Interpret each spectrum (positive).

dict(spectrum_id=1, z="1+", precursor_mz=168.1132, data={95.060: (10000, "C5H7N2+ (*CCc1c[nH]cn1)"), 96.044: (571, "C5H6NO+"), 96.064: 249, 105.003: 425, 112.051: (404, "C4H6N3O+"), 112.087: (1387, "C5H10N3+ (*NCCc1c[nH]cn1)"), 122.060: (255, "C7H8NO+"), 124.087: (707, "C6H10N3+"), 126.055: 250, 138.055: 520, 150.055: 359, 150.066: 480, 150.103: (765, "C8H12N3+"), 168.113: (1637, "C8H14N3O+ (precursor)")})
Assignment: C8H13N3O, [M+H]+, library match (level 2). SMILES c1(CCNC(=O)CC)c[nH]cn1. tR 0.3 min.

dict(spectrum_id=2, z="1+", precursor_mz=329.2189, data={70.065: (898, "C4H8N+"), 72.081: (637, "C4H10N+"), 84.081: (3840, "C5H10N+"), 87.044: (451, "C4H7O2+"), 95.060: (578, "C5H7N2+"), 112.112: (436, "C7H14N+"), 114.066: (543, "C4H8N3O+"), 122.071: (420, "C6H8N3+"), 130.086: (895, "C6H12NO2+"), 157.097: (523, "C7H13N2O2+"), 238.106: 396, 266.186: (516, "C14H24N3O2+"), 284.197: (4141, "C14H26N3O3+"), 329.218: (10000, "C15H29N4O4+ (precursor)")})
Assignment: Composition C15H29N4O4+; not identified further. (p = 0.97). tR 0.4 min.
Possible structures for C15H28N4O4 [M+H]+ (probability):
- 14% NC(CCCCN=CCC=NCCCCC(N)C(=O)O)C(=O)O (in silico)
- 9% NC(CCCCN1C=CN(CCCCC(N)C(=O)O)C1)C(=O)O
- 5% CC(C=NCCCCC(N)C(=O)O)=NCCCCC(N)C(=O)O (in silico)
- 72% none of these

dict(spectrum_id=3, z="1+", precursor_mz=221.0921, data={72.045: (1121, "C3H6NO+"), 85.065: (1190, "C5H9O+"), 90.055: (10000, "C3H8NO2+"), 91.058: 1033, 98.024: (503, "C4H4NO2+"), 116.034: (1575, "C4H6NO3+"), 124.076: (1141, "C7H10NO+"), 175.087: (1230, "C10H11N2O+"), 184.096: 1792, 185.100: 590, 202.107: 2290, 203.082: (567, "C11H11N2O2+"), 203.111: 571, 221.091: (2664, "C11H13N2O3+ (precursor)")})
Assignment: Tentative composition C11H13N2O3+. (p = 0.69). tR 0.5 min.
Possible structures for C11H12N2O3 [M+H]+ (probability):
- 15% Oxindolylalanine, NC(CC1C(=O)Nc2ccccc21)C(=O)O
- 85% none of these

dict(spectrum_id=4, z="1+", precursor_mz=237.1487, data={55.018: (740, "C3H3O+"), 79.055: (1050, "C6H7+"), 93.070: (2247, "C7H9+"), 95.085: (1165, "C7H11+"), 107.086: (1151, "C8H11+"), 121.065: (7163, "C8H9O+"), 125.060: (1302, "C7H9O2+"), 135.080: (5474, "C9H11O+"), 149.060: (1510, "C9H9O2+"), 159.117: (699, "C12H15+"), 163.075: (1273, "C10H11O2+"), 173.133: (841, "C13H17+"), 219.138: (1039, "C14H19O2+"), 237.147: (10000, "C14H21O3+ (precursor)")})
Assignment: Composition C14H21O3+; not identified further. (p = 1.00). tR 2.3 min.

dict(spectrum_id=5, z="1+", precursor_mz=244.0966, data={55.006: 376, 84.081: 699, 108.862: 399, 157.044: 487, 181.065: (1025, "C13H9O+"), 198.091: (8638, "C13H12NO+"), 244.096: (10000, "C14H14NO3+ (precursor)")})
Assignment: Composition C14H14NO3+; not identified further. (p = 0.99). tR 2.6 min.

dict(spectrum_id=6, z="1+", precursor_mz=343.2340, data={84.011: 605, 100.112: (748, "C6H14N+"), 108.902: 670, 126.128: (2419, "C8H16N+"), 158.081: (683, "C7H12NO3+"), 325.224: (10000, "C16H29N4O3+")})
Assignment: Composition C16H31N4O4+; not identified further. (p = 0.91). tR 3.1 min.

dict(spectrum_id=7, z="1+", precursor_mz=259.2015, data={59.061: (639, "C2H7N2+"), 81.070: (730, "C6H9+"), 88.039: (2639, "C3H6NO2+"), 105.066: (5054, "C3H9N2O2+"), 131.085: (545, "C10H11+"), 143.086: 512, 155.143: (499, "C10H19O+"), 157.101: 635, 196.170: (1957, "C12H22NO+"), 213.164: 1493, 213.196: (671, "C12H25N2O+"), 241.193: 568, 242.176: (10000, "C13H24NO3+"), 259.202: (1587, "C13H27N2O3+ (precursor)")})
Assignment: Likely formula C13H26N2O3 ([M+H]+, ion C13H27N2O3+). Class: Carboxylic acids and derivatives. (p = 0.96). tR 4.1 min.
Possible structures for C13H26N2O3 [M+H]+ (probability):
- 14% CCCCCCCCCC(=O)NCC(N)C(=O)O (in silico)
- 7% CCCCCCCCCC(=O)NC(CN)C(=O)O (in silico)
- 79% none of these

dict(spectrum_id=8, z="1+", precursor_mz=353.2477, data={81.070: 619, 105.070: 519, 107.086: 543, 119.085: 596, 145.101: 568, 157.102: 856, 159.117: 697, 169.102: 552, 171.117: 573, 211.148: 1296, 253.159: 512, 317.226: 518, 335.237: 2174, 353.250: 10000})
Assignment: Not annotated. tR 4.2 min.

dict(spectrum_id=9, z="1+", precursor_mz=469.3300, data={81.070: (2559, "C6H9+"), 95.086: (10000, "C7H11+"), 107.085: (5967, "C8H11+"), 109.101: (2595, "C8H13+"), 119.085: (3105, "C9H11+"), 121.101: (3262, "C9H13+"), 123.116: (2952, "C9H15+"), 133.101: (3933, "C10H13+"), 135.117: (3870, "C10H15+"), 147.117: (3076, "C11H15+"), 159.117: (4319, "C12H15+"), 173.133: (2542, "C13H17+"), 185.132: (2756, "C14H17+"), 469.334: (2505, "C30H45O4+ (precursor)")})
Assignment: Composition C30H45O4+; not identified further. (p = 1.00). tR 5.4 min.

dict(spectrum_id=10, z="1+", precursor_mz=509.2871, data={165.186: 242, 186.135: 232, 284.325: 289, 373.213: (1064, "C24H30NaO2+"), 509.288: (10000, "C29H42NaO6+ (precursor)")})
Assignment: Composition C29H42NaO6+; not identified further. Class: Prenol lipids. Another ion of the same compound would help confirm this. (p = 0.98). tR 7.7 min.

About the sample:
Species: Mus musculus
Instrument: Q Exactive
Study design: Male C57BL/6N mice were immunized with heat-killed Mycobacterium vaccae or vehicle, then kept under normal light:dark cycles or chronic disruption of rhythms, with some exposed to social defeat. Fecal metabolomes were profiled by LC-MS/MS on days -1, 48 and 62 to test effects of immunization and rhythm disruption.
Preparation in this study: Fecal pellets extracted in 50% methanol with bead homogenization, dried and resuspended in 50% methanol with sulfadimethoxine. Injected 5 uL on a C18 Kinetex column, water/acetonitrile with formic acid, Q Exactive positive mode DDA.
Sample: method: C18 reverse phase, positive mode, Q Exactive; setting: chronic disruption of rhythms; treatment: heat-killed Mycobacterium vaccae immunization (vs vehicle); material: feces; latitude and longitude as deposited: 40.10 N, 107.25 W; social defeat: SHC; strain: C57BL/6N; time: day -1
Dataset: ONR Primary - Stool
